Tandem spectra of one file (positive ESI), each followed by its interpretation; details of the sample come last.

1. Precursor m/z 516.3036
{86.0967, 39},
{104.1064, 222} <C5H14NO+>,
{124.9981, 77} <C2H6O4P+>,
{184.0717, 999} <C5H15NO4P+>,
{185.0750, 72},
{258.1079, 29},
{498.2918, 34},
{516.3038, 170} <precursor>
Which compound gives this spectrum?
Fragments are those of a lysophosphatidylcholine. Mass fits LPC 18:4, C26H46NO7P, as [M+H]+. Double-bond position and branching are not determined. Eluted at 376 s.

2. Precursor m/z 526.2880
{91.0541, 60} <C7H7+>,
{93.0694, 65} <C7H9+>,
{98.9835, 61} <H4O4P+>,
{105.0692, 80} <C8H9+>,
{107.0846, 60} <C8H11+>,
{117.0690, 59} <C9H9+>,
{119.0841, 85} <C9H11+>,
{131.0841, 115} <C10H11+>,
{133.0997, 85} <C10H13+>,
{143.0844, 54} <C11H11+>,
{145.0992, 97} <C11H13+>,
{147.1151, 57} <C11H15+>,
{159.1155, 61} <C12H15+>,
{216.0617, 62} <C5H15NO6P+>,
{354.2762, 249},
{355.2801, 79},
{385.2704, 999},
{386.2737, 308}
What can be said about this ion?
lysophosphatidylethanolamine; LPE 22:6; C27H44NO7P; [M+H]+. Double-bond position and branching are not determined. Eluted at 407 s.

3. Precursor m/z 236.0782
{92.0261, 42},
{107.0335, 114} <C4H3N4+>,
{108.0196, 95} <C4H2N3O+>,
{119.0345, 83} <C5H3N4+>,
{122.0356, 77},
{134.0467, 99},
{135.0299, 316} <C5H3N4O+>,
{137.0511, 53},
{147.0323, 84},
{162.0403, 454} <C6H4N5O+>,
{163.0207, 61},
{164.0565, 237} <C6H6N5O+>,
{180.0504, 999} <C6H6N5O2+>,
{181.0325, 40} <C6H5N4O3+>,
{181.0548, 71},
{190.0367, 76},
{208.0472, 656} <C7H6N5O3+>,
{236.0771, 51} <precursor>
Best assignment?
Likely formula C9H9N5O3 ([M+H]+, ion C9H10N5O3+). Class: Pteridines and derivatives. Estimated probability 1.00. Eluted at 125 s.
Chance of each structure for C9H9N5O3 [M+H]+: CCOC(=O)c1cnc2[nH]c(N)nc(=O)c2n1 (in silico) 0.17 | ethyl 2-amino-4-oxo-3H-pteridine-7-carboxylate, CCOC(=O)c1cnc2c(=O)[nH]c(N)nc2n1 (in silico) 0.05 | none of these 0.78

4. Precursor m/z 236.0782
{107.0355, 156} <C4H3N4+>,
{108.0198, 120} <C4H2N3O+>,
{116.9616, 33},
{119.0354, 135} <C5H3N4+>,
{122.0363, 101},
{134.0467, 192},
{135.0299, 276} <C5H3N4O+>,
{147.0307, 51},
{153.0432, 60},
{162.0412, 391} <C6H4N5O+>,
{163.0242, 55},
{164.0565, 380} <C6H6N5O+>,
{165.0450, 98},
{180.0513, 999} <C6H6N5O2+>,
{181.0509, 55},
{190.0372, 98},
{208.0469, 584} <C7H6N5O3+>,
{236.0768, 28} <precursor>
Identity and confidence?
Likely formula C9H9N5O3 ([M+H]+, ion C9H10N5O3+). Estimated probability 1.00. Eluted at 130 s.
Chance of each structure for C9H9N5O3 [M+H]+: CCOC(=O)c1cnc2[nH]c(N)nc(=O)c2n1 (in silico) 0.17 | ethyl 2-amino-4-oxo-3H-pteridine-7-carboxylate, CCOC(=O)c1cnc2c(=O)[nH]c(N)nc2n1 (in silico) 0.05 | none of these 0.78

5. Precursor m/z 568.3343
{86.0961, 24},
{104.1061, 191} <C5H14NO+>,
{124.9985, 44} <C2H6O4P+>,
{184.0714, 999} <C5H15NO4P+>,
{185.0743, 64},
{258.1078, 27},
{550.3238, 59} <C30H49NO6P+>,
{551.3262, 20},
{568.3339, 352} <precursor>
Annotation?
LPC 22:6, C30H50NO7P, [M+H]+; lysophosphatidylcholine by its class-specific fragments. Double-bond position and branching are not determined. Eluted at 408 s.

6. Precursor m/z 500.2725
{91.0537, 111} <C7H7+>,
{93.0701, 115} <C7H9+>,
{95.0853, 100} <C7H11+>,
{105.0684, 116} <C8H9+>,
{107.0862, 99} <C8H11+>,
{117.0699, 155} <C9H9+>,
{119.0849, 107} <C9H11+>,
{121.0987, 99} <C9H13+>,
{129.0558, 128},
{131.0838, 169} <C10H11+>,
{133.1016, 157} <C10H13+>,
{140.0687, 107} <C7H10NO2+>,
{145.0992, 175} <C11H13+>,
{159.1144, 122} <C12H15+>,
{184.0714, 136} <C5H15NO4P+>,
{359.2560, 999} <C23H35O3+>,
{360.2569, 281},
{361.2634, 101}
Annotation?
Composition C25H43NO7P+; not identified further. Estimated probability 1.00. Eluted at 386 s.

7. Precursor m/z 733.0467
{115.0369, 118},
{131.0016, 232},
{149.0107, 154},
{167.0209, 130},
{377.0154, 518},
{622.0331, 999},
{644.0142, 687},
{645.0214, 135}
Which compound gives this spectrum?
No confident match or formula. Eluted at 154 s.

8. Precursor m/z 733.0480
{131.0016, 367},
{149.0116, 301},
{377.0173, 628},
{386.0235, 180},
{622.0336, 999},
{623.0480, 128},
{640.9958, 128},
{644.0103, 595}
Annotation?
Unknown. Eluted at 159 s.

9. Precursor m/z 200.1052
{80.0478, 36},
{91.0530, 30},
{104.0506, 24},
{106.0641, 150} <C7H8N+>,
{107.0719, 142},
{108.0436, 246} <C6H6NO+>,
{109.0514, 999},
{110.0543, 58},
{115.0528, 27},
{142.0732, 31},
{144.0821, 24},
{154.0649, 54} <C11H8N+>,
{155.0700, 76},
{167.0699, 33},
{180.0774, 26},
{185.0805, 77},
{198.0891, 110},
{200.1058, 249} <precursor>
Annotation?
Likely formula C13H13NO ([M+H]+, ion C13H14NO+). Estimated probability 0.97. Eluted at 337 s.

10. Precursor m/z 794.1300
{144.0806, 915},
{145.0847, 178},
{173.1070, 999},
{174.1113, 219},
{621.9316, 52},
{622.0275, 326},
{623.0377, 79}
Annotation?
No annotation. Eluted at 146 s.

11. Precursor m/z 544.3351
{86.0963, 22},
{104.1065, 97} <C5H14NO+>,
{124.9977, 44} <C2H6O4P+>,
{152.0543, 31},
{184.0717, 999} <C5H15NO4P+>,
{185.0747, 61},
{367.1914, 67},
{385.2704, 36},
{407.2502, 21},
{473.1961, 49},
{487.2156, 23},
{503.1835, 150},
{504.1875, 39},
{505.2282, 167},
{521.1994, 44},
{544.3361, 87} <precursor>
Annotation?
[M+H]+ of LPC 20:4, C28H50NO7P (rule-based lipid annotation). Double-bond position and branching are not determined. Eluted at 407 s.

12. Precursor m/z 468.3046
{86.0962, 56} <C5H12N+>,
{104.1060, 235} <C5H14NO+>,
{124.9985, 89} <C2H6O4P+>,
{184.0717, 999} <C5H15NO4P+>,
{185.0752, 61},
{258.1084, 24},
{285.2387, 57} <C17H33O3+>,
{450.2950, 35},
{468.3037, 135} <precursor>
Identity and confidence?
lysophosphatidylcholine; LPC 14:0; C22H46NO7P; [M+H]+. The spectrum gives chain length, not branching or attachment site. Eluted at 386 s.

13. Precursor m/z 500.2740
{79.0547, 58} <C6H7+>,
{91.0524, 73} <C7H7+>,
{95.0837, 72} <C7H11+>,
{105.0692, 127} <C8H9+>,
{107.0849, 98} <C8H11+>,
{117.0676, 89} <C9H9+>,
{119.0841, 140} <C9H11+>,
{121.1003, 77} <C9H13+>,
{129.0547, 106} <C6H9O3+>,
{131.0842, 166} <C10H11+>,
{133.1000, 98} <C10H13+>,
{145.0998, 76} <C11H13+>,
{147.1153, 80} <C11H15+>,
{159.1156, 73} <C12H15+>,
{201.1640, 102} <C15H21+>,
{328.2599, 96} <C22H34NO+>,
{359.2544, 999} <C23H35O3+>,
{360.2574, 225}
Annotation?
[M+H]+ of LPE 20:5, C25H42NO7P (rule-based lipid annotation). Double-bond position and branching are not determined. Eluted at 386 s.

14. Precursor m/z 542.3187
{86.0961, 38},
{104.1061, 214} <C5H14NO+>,
{124.9986, 69} <C2H6O4P+>,
{184.0715, 999} <C5H15NO4P+>,
{185.0746, 65},
{258.1072, 30},
{524.3086, 43} <C28H47NO6P+>,
{542.3185, 210} <precursor>
Best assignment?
Level 3: LPC 20:5 | C28H48NO7P | [M+H]+. Double-bond position and branching are not determined. Eluted at 393 s.

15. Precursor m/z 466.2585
{93.0687, 346} <C7H9+>,
{105.0689, 534} <C8H9+>,
{117.0690, 338} <C9H9+>,
{119.0847, 999} <C9H11+>,
{122.0264, 583} <C3H8NO2S+>,
{129.0679, 518} <C10H9+>,
{131.0834, 914} <C10H11+>,
{133.0993, 603} <C10H13+>,
{143.0838, 516} <C11H11+>,
{145.0988, 653} <C11H13+>,
{147.0788, 403} <C10H11O+>,
{147.1151, 811} <C11H15+>,
{157.0987, 447} <C12H13+>,
{159.1145, 446} <C12H15+>,
{161.1307, 405} <C12H17+>,
{169.0993, 311} <C13H13+>,
{171.1143, 467} <C13H15+>,
{189.1247, 375} <C13H17O+>
Best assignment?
Ion formula probably C25H40NO5S+. Estimated probability 0.86. Eluted at 336 s.

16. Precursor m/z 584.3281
{86.0956, 22},
{104.1066, 156} <C5H14NO+>,
{124.9982, 31},
{184.0721, 999} <C5H15NO4P+>,
{185.0727, 33},
{297.1192, 45},
{549.3168, 21},
{558.0132, 22},
{566.3185, 211} <C30H49NO7P+>,
{567.3230, 75}
Identity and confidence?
Likely formula C30H50NO8P ([M+H]+, ion C30H51NO8P+). Class: Glycerophospholipids. Estimated probability 0.90. Eluted at 352 s.

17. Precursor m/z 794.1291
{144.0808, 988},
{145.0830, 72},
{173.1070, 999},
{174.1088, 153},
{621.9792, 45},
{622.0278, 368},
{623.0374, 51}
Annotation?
No confident match or formula. Eluted at 149 s.

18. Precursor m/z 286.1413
{112.0752, 26} <C6H10NO+ from *C(=O)N1CCCCC1>,
{115.0531, 246} <C9H7+>,
{116.0573, 23},
{135.0422, 377} <C8H7O2+>,
{136.0460, 35},
{143.0475, 280} <C10H7O+>,
{144.0517, 36},
{151.0972, 33},
{159.0427, 79} <C10H7O2+>,
{171.0421, 257} <C11H7O2+>,
{172.0450, 32},
{173.0583, 101} <C11H9O2+ from *C=CC=Cc1ccc2c(c1)OCO2>,
{201.0528, 999} <C12H9O3+ from *C(=O)C=CC=Cc1ccc2c(c1)OCO2>,
{202.0559, 127},
{286.1410, 109} <precursor>
What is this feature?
[M+H]+, C17H19NO3, O=C(C=CC=Cc1ccc2c(c1)OCO2)N1CCCCC1, Piperine [level 2]. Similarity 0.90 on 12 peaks. Eluted at 363 s.

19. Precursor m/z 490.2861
{86.0945, 49} <C5H12N+>,
{104.1060, 227} <C5H14NO+>,
{124.9989, 104},
{146.9794, 36},
{184.0711, 999},
{185.0759, 41},
{258.1080, 23},
{309.2415, 27},
{381.1691, 70},
{399.1829, 41},
{431.2135, 162} <C19H37NaO7P+>,
{432.2126, 26},
{474.2870, 52},
{490.2922, 42} <precursor>
What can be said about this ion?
Composition C22H46NNaO7P+; not identified further. Estimated probability 0.98. Eluted at 387 s.

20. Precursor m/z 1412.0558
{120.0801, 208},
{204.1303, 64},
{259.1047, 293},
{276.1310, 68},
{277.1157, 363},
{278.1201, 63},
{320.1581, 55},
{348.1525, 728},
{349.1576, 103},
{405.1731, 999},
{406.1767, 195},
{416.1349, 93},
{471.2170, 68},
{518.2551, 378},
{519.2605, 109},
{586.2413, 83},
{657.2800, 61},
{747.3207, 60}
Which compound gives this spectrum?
Unassigned. Eluted at 349 s.

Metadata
Source given for the study: food metagenome
Mass spectrometer: maXis
Preparation in this study: Food samples extracted following Global FoodOmics protocol; analysed by untargeted LC-MS/MS on a maXis qTOF instrument; injection volume and dilution vary.
Material: xxs trout (head 16)
Dataset: GFOP - subsets - Qemistree
